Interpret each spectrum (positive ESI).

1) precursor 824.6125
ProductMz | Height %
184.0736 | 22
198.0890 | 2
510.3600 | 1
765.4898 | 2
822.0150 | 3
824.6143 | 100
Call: The ion is C47H87NO8P+. Estimated probability 0.99. Elutes at 6.8 min.
Peak formulas, by exact mass: 824.6143 = C47H87NO8P+ (precursor) | 198.0890 = C6H17NO4P+ | 184.0736 = C5H15NO4P+

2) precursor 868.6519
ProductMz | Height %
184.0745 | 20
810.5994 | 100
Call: No confident match or formula. Elutes at 6.8 min.

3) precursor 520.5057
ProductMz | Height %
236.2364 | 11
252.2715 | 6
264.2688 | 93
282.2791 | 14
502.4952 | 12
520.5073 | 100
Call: The ion is C34H66NO2+. Class: Sphingolipids. Estimated probability 1.00. Elutes at 6.9 min.
Peak formulas, by exact mass: 520.5073 = C34H66NO2+ (precursor) | 282.2791 = C18H36NO+ | 264.2688 = C18H34N+ | 236.2364 = C16H30N+

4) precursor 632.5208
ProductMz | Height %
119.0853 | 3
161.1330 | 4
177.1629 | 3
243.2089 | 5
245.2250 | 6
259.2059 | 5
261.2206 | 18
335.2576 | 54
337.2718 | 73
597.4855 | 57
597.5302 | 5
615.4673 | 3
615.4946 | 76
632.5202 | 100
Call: Ion C37H71NNaO5+; neutral C37H71NO5, RDBE 3; structure open. Elutes at 6.9 min.
Peak formulas, by exact mass: 632.5202 = C37H71NNaO5+ (precursor) | 615.4946 = C37H68NaO5+ loss of NH3 | 259.2059 = C18H27O+ | 161.1330 = C12H17+ | 119.0853 = C9H11+

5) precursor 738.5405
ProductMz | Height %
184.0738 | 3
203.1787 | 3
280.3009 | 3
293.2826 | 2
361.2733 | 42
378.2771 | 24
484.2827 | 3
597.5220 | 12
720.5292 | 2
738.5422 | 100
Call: The ion is C42H77NO7P+. Class: Glycerophospholipids. Estimated probability 1.00. Elutes at 6.9 min.
Peak formulas, by exact mass: 738.5422 = C42H77NO7P+ (precursor) | 720.5292 = C42H75NO6P+ loss of H2O | 597.5220 = C40H69O3+ loss of C2H8NO4P | 484.2827 = C25H43NO6P+ | 361.2733 = C23H37O3+ | 293.2826 = C20H37O+ | 280.3009 = C19H38N+ | 203.1787 = C15H23+ | 184.0738 = C5H15NO4P+

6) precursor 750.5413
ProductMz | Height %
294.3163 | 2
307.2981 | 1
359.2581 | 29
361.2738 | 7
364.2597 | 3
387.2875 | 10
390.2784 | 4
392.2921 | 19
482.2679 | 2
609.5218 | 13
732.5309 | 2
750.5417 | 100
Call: Lipid PE O-38:6 (C43H76NO7P, [M+H]+); chains and positions are not fixed. Estimated probability 0.98. Elutes at 6.9 min.
Peak formulas, by exact mass: 750.5417 = C43H77NO7P+ (precursor) | 732.5309 = C43H75NO6P+ loss of H2O | 482.2679 = C25H41NO6P+ | 392.2921 = C20H43NO4P+ | 387.2875 = C25H39O3+ | 364.2597 = C18H39NO4P+ | 361.2738 = C23H37O3+ | 359.2581 = C23H35O3+ | 307.2981 = C21H39O+ | 294.3163 = C20H40N+

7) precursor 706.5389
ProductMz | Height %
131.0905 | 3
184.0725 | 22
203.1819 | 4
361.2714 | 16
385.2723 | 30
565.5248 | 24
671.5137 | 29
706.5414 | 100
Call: Level 4: C38H77NO8P+. Elutes at 7.0 min.
Peak formulas, by exact mass: 706.5414 = C38H77NO8P+ (precursor) | 184.0725 = C5H15NO4P+

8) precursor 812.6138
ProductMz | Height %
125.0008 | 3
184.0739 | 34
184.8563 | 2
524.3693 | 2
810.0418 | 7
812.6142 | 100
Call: Lipid: PC 38:3 (C46H86NO8P, [M+H]+). Only the total of carbons and double bonds is known. Elutes at 7.0 min.
Peak formulas, by exact mass: 812.6142 = C46H87NO8P+ (precursor) | 524.3693 = C26H55NO7P+ | 184.0739 = C5H15NO4P+ | 125.0008 = C2H6O4P+

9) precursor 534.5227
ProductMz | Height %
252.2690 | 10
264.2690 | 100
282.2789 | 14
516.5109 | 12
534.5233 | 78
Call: The ion is C35H68NO2+. Estimated probability 1.00. Elutes at 7.1 min.
Peak formulas, by exact mass: 534.5233 = C35H68NO2+ (precursor) | 516.5109 = C35H66NO+ loss of H2O | 282.2789 = C18H36NO+ | 264.2690 = C18H34N+ | 252.2690 = C17H34N+

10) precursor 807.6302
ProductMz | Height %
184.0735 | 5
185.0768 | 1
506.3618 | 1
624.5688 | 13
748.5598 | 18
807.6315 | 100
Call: Lipid SM 40:2;O2 (C45H89N2O6P, [M+Na]+); chains and positions are not fixed. Estimated probability 0.99. Elutes at 7.2 min.
Peak formulas, by exact mass: 807.6315 = C45H89N2NaO6P+ (precursor) | 748.5598 = C42H80NNaO6P+ loss of C3H9N

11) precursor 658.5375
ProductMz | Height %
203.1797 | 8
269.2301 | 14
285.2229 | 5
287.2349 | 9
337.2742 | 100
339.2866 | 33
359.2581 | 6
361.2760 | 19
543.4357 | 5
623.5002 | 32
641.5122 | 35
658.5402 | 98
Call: DG 38:6, C41H68O5, [M+NH4]+; diacylglycerol by its class-specific fragments. Only the total of carbons and double bonds is known. Elutes at 7.2 min.
Peak formulas, by exact mass: 658.5402 = C41H72NO5+ (precursor) | 641.5122 = C41H69O5+ loss of NH3 | 623.5002 = C41H67O4+ loss of H2O + NH3 | 361.2760 = C23H37O3+ | 359.2581 = C23H35O3+ | 337.2742 = C21H37O3+ | 285.2229 = C20H29O+ | 203.1797 = C15H23+

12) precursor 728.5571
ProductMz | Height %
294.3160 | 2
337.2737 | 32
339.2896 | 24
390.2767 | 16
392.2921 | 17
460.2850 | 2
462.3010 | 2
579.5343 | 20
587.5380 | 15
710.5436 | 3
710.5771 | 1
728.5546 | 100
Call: Lipid PE O-36:3 (C41H78NO7P, [M+H]+); chains and positions are not fixed. Estimated probability 0.95. Elutes at 7.2 min.
Peak formulas, by exact mass: 728.5546 = C41H79NO7P+ (precursor) | 587.5380 = C39H71O3+ loss of C2H8NO4P | 579.5343 = C37H71O4+ loss of C4H8NO3P | 462.3010 = C23H45NO6P+ | 460.2850 = C23H43NO6P+ | 392.2921 = C20H43NO4P+ | 390.2767 = C20H41NO4P+ | 339.2896 = C21H39O3+ | 337.2737 = C21H37O3+ | 294.3160 = C20H40N+

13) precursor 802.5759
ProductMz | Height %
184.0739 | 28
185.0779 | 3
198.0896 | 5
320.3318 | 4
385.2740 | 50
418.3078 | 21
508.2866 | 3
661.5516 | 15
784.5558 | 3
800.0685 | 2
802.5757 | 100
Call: The ion is C47H81NO7P+. Class: Glycerophospholipids. Estimated probability 0.99. Elutes at 7.2 min.
Peak formulas, by exact mass: 802.5757 = C47H81NO7P+ (precursor) | 508.2866 = C27H43NO6P+ | 418.3078 = C22H45NO4P+ | 320.3318 = C22H42N+ | 198.0896 = C6H17NO4P+ | 184.0739 = C5H15NO4P+

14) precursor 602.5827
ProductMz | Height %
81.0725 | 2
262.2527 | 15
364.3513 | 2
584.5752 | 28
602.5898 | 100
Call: The ion is best explained as C40H76NO2+. Elutes at 7.3 min.
Peak formulas, by exact mass: 602.5898 = C40H76NO2+ (precursor) | 584.5752 = C40H74NO+ loss of H2O | 262.2527 = C18H32N+

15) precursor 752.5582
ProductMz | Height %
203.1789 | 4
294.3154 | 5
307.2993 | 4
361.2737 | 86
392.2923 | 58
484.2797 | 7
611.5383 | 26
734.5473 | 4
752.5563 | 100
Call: Lipid PE O-38:5 (C43H78NO7P, [M+H]+); chains and positions are not fixed. Estimated probability 0.99. Elutes at 7.3 min.
Peak formulas, by exact mass: 752.5563 = C43H79NO7P+ (precursor) | 734.5473 = C43H77NO6P+ loss of H2O | 611.5383 = C41H71O3+ loss of C2H8NO4P | 484.2797 = C25H43NO6P+ | 392.2923 = C20H43NO4P+ | 361.2737 = C23H37O3+ | 307.2993 = C21H39O+ | 294.3154 = C20H40N+ | 203.1789 = C15H23+

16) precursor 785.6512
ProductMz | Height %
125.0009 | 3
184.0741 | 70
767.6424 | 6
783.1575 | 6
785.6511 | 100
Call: sphingomyelin; SM 40:2;O2; C45H89N2O6P; [M+H]+. Elutes at 7.3 min.
Peak formulas, by exact mass: 785.6511 = C45H90N2O6P+ (precursor) | 767.6424 = C45H88N2O5P+ loss of H2O | 184.0741 = C5H15NO4P+ | 125.0009 = C2H6O4P+

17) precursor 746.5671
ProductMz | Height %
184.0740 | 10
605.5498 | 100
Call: The ion is C41H81NO8P+. Estimated probability 1.00. Elutes at 7.4 min.
Peak formulas, by exact mass: 605.5498 = C39H73O4+ loss of C2H8NO4P | 184.0740 = C5H15NO4P+

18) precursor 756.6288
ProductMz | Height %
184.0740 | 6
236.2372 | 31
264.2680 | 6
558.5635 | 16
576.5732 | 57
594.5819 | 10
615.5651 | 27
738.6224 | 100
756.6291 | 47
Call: Ion C44H86NO8+, likely [M+H]+ of C44H85NO8; structure open. Estimated probability 0.99. Elutes at 7.4 min.
Peak formulas, by exact mass: 756.6291 = C44H86NO8+ (precursor) | 738.6224 = C44H84NO7+ loss of H2O | 594.5819 = C38H76NO3+ loss of C6H10O5 | 576.5732 = C38H74NO2+ loss of C6H12O6 | 558.5635 = C38H72NO+ loss of C6H14O7 | 264.2680 = C18H34N+ | 236.2372 = C16H30N+

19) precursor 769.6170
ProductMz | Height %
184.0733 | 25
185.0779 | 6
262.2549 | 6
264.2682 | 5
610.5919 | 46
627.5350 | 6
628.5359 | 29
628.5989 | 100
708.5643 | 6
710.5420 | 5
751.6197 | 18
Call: The ion is C44H86N2O6P+. Estimated probability 0.97. Elutes at 7.4 min.
Peak formulas, by exact mass: 610.5919 = C42H76NO+ loss of C2H10NO5P | 264.2682 = C18H34N+ | 262.2549 = C18H32N+ | 184.0733 = C5H15NO4P+

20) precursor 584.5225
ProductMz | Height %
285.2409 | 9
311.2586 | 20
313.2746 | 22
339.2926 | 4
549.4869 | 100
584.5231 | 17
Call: [M+NH4]+ of DG 32:1, C35H66O5 (rule-based lipid annotation). Elutes at 7.5 min.
Peak formulas, by exact mass: 584.5231 = C35H70NO5+ (precursor) | 549.4869 = C35H65O4+ loss of H2O + NH3 | 313.2746 = C19H37O3+ | 311.2586 = C19H35O3+ | 285.2409 = C17H33O3+

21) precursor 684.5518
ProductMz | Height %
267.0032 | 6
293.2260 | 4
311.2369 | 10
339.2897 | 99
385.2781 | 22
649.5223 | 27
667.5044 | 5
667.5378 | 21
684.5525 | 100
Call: Head-group and chain ions give diacylglycerol: DG 18:1_22:6, C43H70O5, [M+NH4]+. Double-bond positions are not determined. Elutes at 7.5 min.
Peak formulas, by exact mass: 684.5525 = C43H74NO5+ (precursor) | 649.5223 = C43H69O4+ loss of H2O + NH3 | 339.2897 = C21H39O3+ | 311.2369 = C22H31O+ | 293.2260 = C22H29+

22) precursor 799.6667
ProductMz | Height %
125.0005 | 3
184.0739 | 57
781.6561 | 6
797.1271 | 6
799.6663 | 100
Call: sphingomyelin; SM 41:2;O2; C46H91N2O6P; [M+H]+. Elutes at 7.5 min.
Peak formulas, by exact mass: 799.6663 = C46H92N2O6P+ (precursor) | 781.6561 = C46H90N2O5P+ loss of H2O | 184.0739 = C5H15NO4P+ | 125.0005 = C2H6O4P+

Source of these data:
Source: Homo sapiens
Study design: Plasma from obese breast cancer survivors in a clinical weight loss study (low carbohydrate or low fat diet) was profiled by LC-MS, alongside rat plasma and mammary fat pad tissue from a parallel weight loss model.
Method: QTOF positive mode
Material: plasma
Dataset: Metabolomics Workbench ST000661 - GNPS - CHOICE clinical weight loss study
